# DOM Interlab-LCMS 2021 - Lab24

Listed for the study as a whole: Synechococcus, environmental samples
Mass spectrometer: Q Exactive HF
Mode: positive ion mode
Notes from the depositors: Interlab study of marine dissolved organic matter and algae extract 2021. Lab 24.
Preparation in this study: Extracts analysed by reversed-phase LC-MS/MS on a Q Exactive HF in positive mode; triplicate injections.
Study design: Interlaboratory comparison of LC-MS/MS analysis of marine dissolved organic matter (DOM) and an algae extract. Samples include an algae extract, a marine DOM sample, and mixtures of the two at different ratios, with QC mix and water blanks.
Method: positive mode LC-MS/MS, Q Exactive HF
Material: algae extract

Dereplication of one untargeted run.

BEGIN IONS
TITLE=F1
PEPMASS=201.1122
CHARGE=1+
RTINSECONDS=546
57.0702 33 C4H9+
95.0856 51 C7H11+
101.0598 100 C5H9O2+
109.1012 36 C8H13+
111.0442 49 C6H7O2+
123.0805 29 C8H11O+
129.0546 74 C6H9O3+
137.0960 32 C9H13O+
147.0651 47 C6H11O4+
155.9749 44
170.1175 51
177.9565 48
183.1020 39 C10H15O3+
201.1116 30 C10H17O4+ (precursor)
END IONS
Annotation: Ion formula C10H17O4+; adduct and structure open. (p = 0.99)

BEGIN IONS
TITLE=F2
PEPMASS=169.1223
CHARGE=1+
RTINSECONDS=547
67.0543 10 C5H7+
81.0699 31 C6H9+
93.0699 27 C7H9+
95.0856 36 C7H11+
107.0855 100 C8H11+
109.0648 50 C7H9O+
109.1012 41 C8H13+
111.0441 11 C6H7O2+
123.0805 36 C8H11O+
123.1168 53 C9H15+
133.1012 25 C10H13+
151.0755 25
151.1118 59 C10H15O+
169.1223 27 C10H17O2+ (precursor)
END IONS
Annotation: Ion formula C10H17O2+; adduct and structure open. (p = 1.00)

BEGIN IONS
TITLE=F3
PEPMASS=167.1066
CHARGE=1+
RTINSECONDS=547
85.0648 8 C5H9O+
93.0700 13 C7H9+
97.0285 9 C5H5O2+
105.0336 9 C7H5O+
107.0856 24 C8H11+
109.0649 11 C7H9O+
111.0206 11
121.1012 32
125.0963 10 C8H13O+
139.0755 16 C8H11O2+
139.1119 8 C9H15O+
149.0962 26 C10H13O+
149.1326 15
167.1068 100 C10H15O2+ (precursor)
END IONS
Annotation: Ion formula C10H15O2+; adduct and structure open. Possibly formed in the source. (p = 1.00)

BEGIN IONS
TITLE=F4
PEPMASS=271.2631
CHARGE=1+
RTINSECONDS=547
55.0546 6 C4H7+
57.0702 14 C4H9+
69.0700 10 C5H9+
71.0857 16 C5H11+
81.0701 7 C6H9+
85.1013 11 C6H13+
103.0756 17 C5H11O2+
117.0912 13 C6H13O2+
139.1117 6 C9H15O+
220.9271 9
225.1318 6
229.2162 45 C14H29O2+
253.1583 6
271.2632 100 C17H35O2+ (precursor)
END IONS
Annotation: Ion C17H35O2+, likely [M+H]+ of C17H34O2; structure open. Likely class: Fatty Acyls. (p = 0.92).
Chance of each structure for C17H34O2 [M+H]+: Isopropyl myristate, CCCCCCCCCCCCCC(=O)OC(C)C, p=19%; Propyl tetradecanoate, CCCCCCCCCCCCCC(=O)OCCC, p=6%; none of these, p=75%

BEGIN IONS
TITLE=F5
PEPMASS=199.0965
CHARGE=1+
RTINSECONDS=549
55.0545 12 C4H7+
57.0701 11 C4H9+
69.0700 98 C5H9+
83.0855 23 C6H11+
93.0699 12 C7H9+
97.1012 14 C7H13+
107.0856 21 C8H11+
111.1168 100 C8H15+
121.1012 11
135.0805 26 C9H11O+
163.0753 16 C10H11O2+
163.1481 16
181.0860 20 C10H13O3+
199.0965 11 C10H15O4+ (precursor)
END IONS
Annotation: Ion formula C10H15O4+; adduct and structure open. (p = 1.00)

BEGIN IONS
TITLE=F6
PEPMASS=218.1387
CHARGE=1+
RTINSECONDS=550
69.0700 11 C5H9+
111.0441 9 C6H7O2+
111.1169 14 C8H15+
112.0474 11
112.1202 12
129.0545 11 C6H9O3+
155.1068 10 C9H15O2+
156.0738 28
158.1176 12 C8H16NO2+
165.0911 19 C10H13O2+
173.0809 10 C8H13O4+
174.0842 34
183.1017 100 C10H15O3+
201.1124 15 C10H17O4+
END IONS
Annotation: Ion C10H20NO4+, likely [M+NH4]+ of C10H16O4; structure open. (p = 0.95)

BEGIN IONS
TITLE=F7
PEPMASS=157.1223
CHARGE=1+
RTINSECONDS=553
55.0545 32 C4H7+
69.0700 100 C5H9+
81.0699 36 C6H9+
83.0855 29 C6H11+
93.0699 49 C7H9+
95.0856 34 C7H11+
97.0649 54 C6H9O+
97.1012 68 C7H13+
111.0805 47 C7H11O+
111.1168 41 C8H15+
121.1012 64
139.0755 59
139.1118 89 C9H15O+
157.1224 37 C9H17O2+ (precursor)
END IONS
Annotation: Ion C9H17O2+, likely [M+H]+ of C9H16O2; structure open. Likely class: Lactones. (p = 0.93).
Chance of each structure for C9H16O2 [M+H]+: Delta-nonalactone, CCCCC1CCCC(=O)O1, p=10%; Allyl hexanoate, C=CCOC(=O)CCCCC, p=8%; Hept-trans-2-en-1-yl acetate, CCCCC=CCOC(C)=O, p=6%; 8-ethyloxocan-2-one, CCC1CCCCCC(=O)O1, p=6%; -Nonanolactone, CCCCCC1CCC(=O)O1, p=5%; none of these, p=65%

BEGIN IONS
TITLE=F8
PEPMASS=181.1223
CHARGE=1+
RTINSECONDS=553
81.0699 6 C6H9+
93.0699 10 C7H9+
95.0856 7 C7H11+
107.0855 13 C8H11+
121.1012 18
123.0805 45 C8H11O+
135.0804 13 C9H11O+
135.1169 14 C10H15+
139.0755 6 C8H11O2+
145.1013 5 C11H13+
163.0755 12
163.1118 16 C11H15O+
163.1482 19
181.1223 100 C11H17O2+ (precursor)
END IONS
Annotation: Ion formula C11H17O2+; adduct and structure open. (p = 1.00).
Chance of each structure for C11H16O2 [M+H]+: Dihydroactinidiolide, CC1(C)CCCC2(C)OC(=O)C=C12, p=9%; CC1=C(C)C2(C)CC(=O)OC2(C)C1, p=4%; none of these, p=87%
